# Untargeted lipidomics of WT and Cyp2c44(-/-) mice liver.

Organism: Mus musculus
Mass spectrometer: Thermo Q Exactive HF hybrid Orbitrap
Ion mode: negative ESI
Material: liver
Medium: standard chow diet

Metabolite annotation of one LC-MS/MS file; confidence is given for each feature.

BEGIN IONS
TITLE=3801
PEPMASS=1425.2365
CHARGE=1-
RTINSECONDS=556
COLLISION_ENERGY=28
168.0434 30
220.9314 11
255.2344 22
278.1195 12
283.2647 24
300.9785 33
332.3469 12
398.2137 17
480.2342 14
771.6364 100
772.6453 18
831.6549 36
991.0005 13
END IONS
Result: Not annotated.

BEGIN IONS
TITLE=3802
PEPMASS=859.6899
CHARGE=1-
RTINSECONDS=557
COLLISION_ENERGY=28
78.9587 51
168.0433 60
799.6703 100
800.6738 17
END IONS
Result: sphingomyelin; SM 42:1;O2; C47H95N2O6P; [M+HCOO]-.

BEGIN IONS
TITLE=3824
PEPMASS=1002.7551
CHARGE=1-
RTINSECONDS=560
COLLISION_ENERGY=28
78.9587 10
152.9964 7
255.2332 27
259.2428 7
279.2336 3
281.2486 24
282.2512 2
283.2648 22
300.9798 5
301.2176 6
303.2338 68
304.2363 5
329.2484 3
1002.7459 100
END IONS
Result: Unassigned.

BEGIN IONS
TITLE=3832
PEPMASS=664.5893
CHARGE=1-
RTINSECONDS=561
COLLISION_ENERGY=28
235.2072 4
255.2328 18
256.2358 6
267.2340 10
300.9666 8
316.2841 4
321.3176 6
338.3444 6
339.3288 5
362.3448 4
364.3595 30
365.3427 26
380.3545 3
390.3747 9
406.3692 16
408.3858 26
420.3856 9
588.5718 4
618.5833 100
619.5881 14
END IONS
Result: Composition C41H78NO5-; not identified further.

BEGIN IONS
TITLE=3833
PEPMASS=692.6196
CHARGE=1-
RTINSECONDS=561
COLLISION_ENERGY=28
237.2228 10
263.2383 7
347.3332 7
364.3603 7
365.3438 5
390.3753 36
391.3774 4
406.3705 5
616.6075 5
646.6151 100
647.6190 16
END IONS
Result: Composition C43H82NO5-; not identified further. Likely class: Sphingolipids.

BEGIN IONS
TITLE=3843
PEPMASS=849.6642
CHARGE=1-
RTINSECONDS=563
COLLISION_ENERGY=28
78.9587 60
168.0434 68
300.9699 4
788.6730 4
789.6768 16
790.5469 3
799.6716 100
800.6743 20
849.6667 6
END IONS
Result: No annotation.

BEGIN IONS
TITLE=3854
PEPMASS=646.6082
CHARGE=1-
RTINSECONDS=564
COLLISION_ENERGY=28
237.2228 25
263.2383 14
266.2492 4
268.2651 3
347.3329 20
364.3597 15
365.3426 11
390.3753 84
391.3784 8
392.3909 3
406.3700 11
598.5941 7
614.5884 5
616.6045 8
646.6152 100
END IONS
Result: No annotation.

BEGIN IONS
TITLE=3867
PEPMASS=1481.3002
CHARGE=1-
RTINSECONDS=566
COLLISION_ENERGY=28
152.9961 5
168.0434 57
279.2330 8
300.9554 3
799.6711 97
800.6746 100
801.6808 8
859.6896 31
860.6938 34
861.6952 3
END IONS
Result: Not annotated.

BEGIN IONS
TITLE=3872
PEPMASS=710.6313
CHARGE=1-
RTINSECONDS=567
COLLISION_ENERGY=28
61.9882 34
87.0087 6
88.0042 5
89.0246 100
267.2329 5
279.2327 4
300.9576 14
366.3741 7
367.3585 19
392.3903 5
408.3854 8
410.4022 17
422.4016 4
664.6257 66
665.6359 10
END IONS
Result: Composition C43H84NO6-; not identified further. Likely class: Sphingolipids.

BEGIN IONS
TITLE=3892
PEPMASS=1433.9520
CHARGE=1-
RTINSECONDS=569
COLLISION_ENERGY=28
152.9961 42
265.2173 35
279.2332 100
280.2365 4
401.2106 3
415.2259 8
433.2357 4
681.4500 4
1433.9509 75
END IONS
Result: Not annotated.

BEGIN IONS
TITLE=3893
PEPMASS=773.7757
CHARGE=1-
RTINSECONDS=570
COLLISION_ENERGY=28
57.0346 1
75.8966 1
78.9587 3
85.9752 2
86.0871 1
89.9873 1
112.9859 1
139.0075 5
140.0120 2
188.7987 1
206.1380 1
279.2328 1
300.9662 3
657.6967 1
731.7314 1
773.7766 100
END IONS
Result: No confident match or formula.

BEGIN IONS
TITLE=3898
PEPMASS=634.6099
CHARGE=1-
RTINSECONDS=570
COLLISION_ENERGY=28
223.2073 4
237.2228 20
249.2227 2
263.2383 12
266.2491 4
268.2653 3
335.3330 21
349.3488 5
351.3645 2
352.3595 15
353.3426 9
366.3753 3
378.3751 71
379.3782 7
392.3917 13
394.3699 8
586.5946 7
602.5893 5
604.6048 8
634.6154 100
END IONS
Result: No confident match or formula.

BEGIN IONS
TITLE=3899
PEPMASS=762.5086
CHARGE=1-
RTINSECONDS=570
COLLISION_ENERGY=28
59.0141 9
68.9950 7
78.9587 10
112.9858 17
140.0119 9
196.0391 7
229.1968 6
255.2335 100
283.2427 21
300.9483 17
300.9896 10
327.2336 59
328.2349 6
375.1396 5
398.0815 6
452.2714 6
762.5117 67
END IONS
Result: Fragments are those of a phosphatidylethanolamine. Mass fits PE 16:0_22:6, C43H74NO8P, as [M-H]-. Double-bond positions are not determined.

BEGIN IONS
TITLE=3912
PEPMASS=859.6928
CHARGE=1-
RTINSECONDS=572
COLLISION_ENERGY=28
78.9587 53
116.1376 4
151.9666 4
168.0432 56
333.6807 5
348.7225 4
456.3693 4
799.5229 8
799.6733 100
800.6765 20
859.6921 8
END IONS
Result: Lipid: SM 42:1;O2 (C47H95N2O6P, [M+HCOO]-).

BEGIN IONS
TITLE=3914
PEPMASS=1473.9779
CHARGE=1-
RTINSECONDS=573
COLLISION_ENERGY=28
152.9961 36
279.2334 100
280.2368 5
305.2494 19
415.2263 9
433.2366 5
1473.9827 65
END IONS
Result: Unknown.

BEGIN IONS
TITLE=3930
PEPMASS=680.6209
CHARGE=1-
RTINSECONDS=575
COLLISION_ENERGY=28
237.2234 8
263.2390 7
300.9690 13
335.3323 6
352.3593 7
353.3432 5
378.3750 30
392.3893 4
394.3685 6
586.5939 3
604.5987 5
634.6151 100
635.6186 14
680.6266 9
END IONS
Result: Composition C42H82NO5-; not identified further. Likely class: Sphingolipids.

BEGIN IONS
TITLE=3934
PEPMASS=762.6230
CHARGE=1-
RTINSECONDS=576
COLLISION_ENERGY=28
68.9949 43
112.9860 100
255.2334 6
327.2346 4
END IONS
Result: Not annotated.

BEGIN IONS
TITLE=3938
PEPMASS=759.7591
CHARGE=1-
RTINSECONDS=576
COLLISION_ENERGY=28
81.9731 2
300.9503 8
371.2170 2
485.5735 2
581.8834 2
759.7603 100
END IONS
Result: No annotation.

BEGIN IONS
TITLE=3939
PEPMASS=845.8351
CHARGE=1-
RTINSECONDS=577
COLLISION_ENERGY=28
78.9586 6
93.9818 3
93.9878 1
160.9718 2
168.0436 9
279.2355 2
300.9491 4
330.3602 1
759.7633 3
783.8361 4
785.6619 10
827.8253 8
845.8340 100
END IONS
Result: Unknown.

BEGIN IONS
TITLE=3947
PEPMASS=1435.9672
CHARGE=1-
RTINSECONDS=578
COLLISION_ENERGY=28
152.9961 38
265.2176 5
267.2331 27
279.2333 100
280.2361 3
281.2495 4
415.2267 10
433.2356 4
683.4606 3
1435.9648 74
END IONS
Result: No confident match or formula.

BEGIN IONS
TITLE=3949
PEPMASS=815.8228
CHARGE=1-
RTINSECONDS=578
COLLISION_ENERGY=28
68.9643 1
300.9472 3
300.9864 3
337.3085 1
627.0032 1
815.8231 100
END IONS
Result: Unassigned.

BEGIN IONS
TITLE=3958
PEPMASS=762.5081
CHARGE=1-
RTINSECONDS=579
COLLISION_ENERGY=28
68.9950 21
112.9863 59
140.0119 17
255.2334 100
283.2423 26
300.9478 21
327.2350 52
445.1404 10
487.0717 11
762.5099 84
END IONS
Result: Fragments are those of a phosphatidylethanolamine. Mass fits PE 16:0_22:6, C43H74NO8P, as [M-H]-.

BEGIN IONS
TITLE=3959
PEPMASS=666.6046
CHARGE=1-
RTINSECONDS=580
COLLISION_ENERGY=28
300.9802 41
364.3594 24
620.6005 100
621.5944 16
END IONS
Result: Composition C41H80NO5-; not identified further. Likely class: Sphingolipids.

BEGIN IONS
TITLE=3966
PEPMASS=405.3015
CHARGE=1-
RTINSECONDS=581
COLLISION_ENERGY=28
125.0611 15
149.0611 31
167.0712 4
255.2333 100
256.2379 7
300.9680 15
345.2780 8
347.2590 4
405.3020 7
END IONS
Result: Composition C25H41O4-; not identified further.

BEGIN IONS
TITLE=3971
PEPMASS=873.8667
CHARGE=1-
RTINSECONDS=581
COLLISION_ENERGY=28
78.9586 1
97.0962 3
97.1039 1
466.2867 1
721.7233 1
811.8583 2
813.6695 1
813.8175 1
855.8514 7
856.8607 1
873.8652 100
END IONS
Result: No confident match or formula.
